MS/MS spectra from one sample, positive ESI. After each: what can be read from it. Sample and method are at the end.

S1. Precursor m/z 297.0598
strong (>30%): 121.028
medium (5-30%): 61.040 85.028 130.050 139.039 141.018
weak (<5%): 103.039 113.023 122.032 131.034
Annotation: Ion formula C13H13O8+; adduct and structure open. RT 1.6 min.
Chance of each structure for C13H14O9 [M+H-H2O]+: 1-Salicylate glucuronide, O=C(O)c1ccccc1OC1OC(C(=O)O)C(O)C(O)C1O (0.21); Salicylacyl glucuronide, O=C(OC1OC(C(=O)O)C(O)C(O)C1O)c1ccccc1O (0.06); none of these (0.73)
Fragment ions: 85.028 C4H5O2+; 121.028 C7H5O2+; 139.039 C7H7O3+; 141.018 C6H5O4+

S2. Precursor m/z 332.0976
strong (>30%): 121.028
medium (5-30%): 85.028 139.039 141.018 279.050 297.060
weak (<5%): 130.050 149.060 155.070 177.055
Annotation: Likely formula C13H14O9 ([M+NH4]+, ion C13H18NO9+). RT 1.7 min.
Fragment ions: 85.028 C4H5O2+; 121.028 C7H5O2+; 139.039 C7H7O3+; 141.018 C6H5O4+; 155.070 C8H11O3+; 177.055 C10H9O3+; 279.050 C13H11O7+ loss of 2 H2O + NH3; 297.060 C13H13O8+ loss of H2O + NH3

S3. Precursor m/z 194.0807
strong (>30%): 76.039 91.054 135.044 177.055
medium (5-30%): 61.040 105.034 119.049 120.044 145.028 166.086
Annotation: Likely formula C10H11NO3 ([M+H]+, ion C10H12NO3+). RT 1.8 min.
Chance of each structure for C10H11NO3 [M+H]+: Phenylacetylglycine, O=C(O)CNC(=O)Cc1ccccc1 (0.48); none of these (0.52)
Fragment ions: 76.039 C2H6NO2+; 91.054 C7H7+; 105.034 C7H5O+ loss of C3H7NO2; 119.049 C8H7O+ loss of C2H5NO2; 120.044 C7H6NO+ loss of C3H6O2; 135.044 C8H7O2+ loss of C2H5NO; 145.028 C9H5O2+ loss of CH7NO; 166.086 C9H12NO2+ loss of CO; 177.055 C10H9O3+ loss of NH3

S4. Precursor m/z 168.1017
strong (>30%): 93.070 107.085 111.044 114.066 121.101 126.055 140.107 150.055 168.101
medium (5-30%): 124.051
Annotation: Ion formula C9H14NO2+; adduct and structure open. RT 1.8 min.
Chance of each structure for C9H13NO2 [M+H]+: Ethinamate, C#CC1(OC(N)=O)CCCCC1 (0.34); Azaspirodecanedione, O=C1CC2(CCCC2)CC(=O)N1 (0.11); none of these (0.55)
Fragment ions: 93.070 C7H9+ loss of C2H5NO2; 107.085 C8H11+ loss of CH3NO2; 111.044 C6H7O2+ loss of C3H7N; 126.055 C6H8NO2+ loss of C3H6; 140.107 C8H14NO+ loss of CO; 168.101 C9H14NO2+ precursor

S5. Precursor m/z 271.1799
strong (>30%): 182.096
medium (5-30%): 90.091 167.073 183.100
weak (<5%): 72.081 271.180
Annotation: Ion formula C17H23N2O+; adduct and structure open. RT 1.9 min.
Fragment ions: 90.091 C4H12NO+; 167.073 C12H9N+•; 182.096 C13H12N+ loss of C4H11NO; 271.180 C17H23N2O+ precursor

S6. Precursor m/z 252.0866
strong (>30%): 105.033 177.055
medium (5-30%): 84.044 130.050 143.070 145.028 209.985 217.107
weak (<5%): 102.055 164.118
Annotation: [M+H]+ of C12H13NO5. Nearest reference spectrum 2-(phenylcarbonylamino)pentanedioic acid, O=C(O)CCC(NC(=O)c1ccccc1)C(=O)O; the fit is partial, so an isomer is as likely. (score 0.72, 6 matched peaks). RT 1.9 min.
Fragment ions: 84.044 C4H6NO+; 102.055 C4H8NO2+; 105.033 C7H5O+; 130.050 C5H8NO3+

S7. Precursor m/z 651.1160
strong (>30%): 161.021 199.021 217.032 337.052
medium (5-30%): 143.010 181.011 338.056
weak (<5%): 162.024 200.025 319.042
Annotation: Ion formula C26H28NaO18+; adduct and structure open. RT 2.0 min.
Fragment ions: 143.010 C7H4NaO2+; 161.021 C7H6NaO3+; 181.011 C6H6NaO5+; 199.021 C6H8NaO6+; 217.032 C6H10NaO7+; 337.052 C13H14NaO9+

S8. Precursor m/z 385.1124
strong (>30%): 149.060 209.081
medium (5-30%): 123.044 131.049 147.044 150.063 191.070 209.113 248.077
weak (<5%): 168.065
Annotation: Ion formula C17H21O10+; adduct and structure open. RT 2.0 min.
Fragment ions: 123.044 C7H7O2+; 131.049 C9H7O+; 147.044 C9H7O2+; 149.060 C9H9O2+; 191.070 C11H11O3+; 209.081 C11H13O4+

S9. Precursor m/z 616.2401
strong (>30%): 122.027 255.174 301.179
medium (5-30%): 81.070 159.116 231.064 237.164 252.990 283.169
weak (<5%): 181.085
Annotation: Ion formula C28H42NO12S+; adduct and structure open. RT 2.0 min.
Fragment ions: 81.070 C6H9+; 122.027 C3H8NO2S+; 159.116 C12H15+; 181.085 C10H13O3+; 231.064 C13H11O4+; 237.164 C18H21+; 252.990 C6H7NO8S+•; 255.174 C18H23O+; 283.169 C19H23O2+; 301.179 C19H25O3+

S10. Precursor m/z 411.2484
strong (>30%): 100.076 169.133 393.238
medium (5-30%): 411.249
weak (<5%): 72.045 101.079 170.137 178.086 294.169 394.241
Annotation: Best ion formula, uncertain: C21H35N2O6+. RT 2.0 min.
Fragment ions: 100.076 C5H10NO+; 169.133 C9H17N2O+; 393.238 C21H33N2O5+ loss of H2O; 411.249 C21H35N2O6+ precursor

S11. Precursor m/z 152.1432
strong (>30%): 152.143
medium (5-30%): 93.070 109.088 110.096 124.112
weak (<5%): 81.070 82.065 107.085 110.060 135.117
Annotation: Ion formula C10H18N+; adduct and structure open. RT 2.1 min.
Fragment ions: 81.070 C6H9+ loss of C4H9N; 82.065 C5H8N+ loss of C5H10; 93.070 C7H9+ loss of C3H9N; 107.085 C8H11+ loss of C2H7N; 110.096 C7H12N+ loss of C3H6; 124.112 C8H14N+ loss of C2H4; 135.117 C10H15+ loss of NH3; 152.143 C10H18N+ precursor

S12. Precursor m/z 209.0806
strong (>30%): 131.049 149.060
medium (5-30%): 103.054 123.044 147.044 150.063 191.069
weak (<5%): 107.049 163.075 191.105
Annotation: Ion formula C11H13O4+; adduct and structure open. RT 2.1 min.
Fragment ions: 103.054 C8H7+; 107.049 C7H7O+; 123.044 C7H7O2+ loss of C4H6O2; 131.049 C9H7O+ loss of C2H6O3; 147.044 C9H7O2+ loss of C2H6O2; 149.060 C9H9O2+ loss of C2H4O2; 163.075 C10H11O2+ loss of CH2O2; 191.069 C11H11O3+ loss of H2O

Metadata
Species: Homo sapiens
Acquired on: Q Exactive
This injection: method: C18 RP-UHPLC, positive mode, Q Exactive; material: urine; clinical group: type 1 diabetes, overweight
Study: IIN - Seed Urine Data
Tags: Urine, Diabetes, Human
Accession: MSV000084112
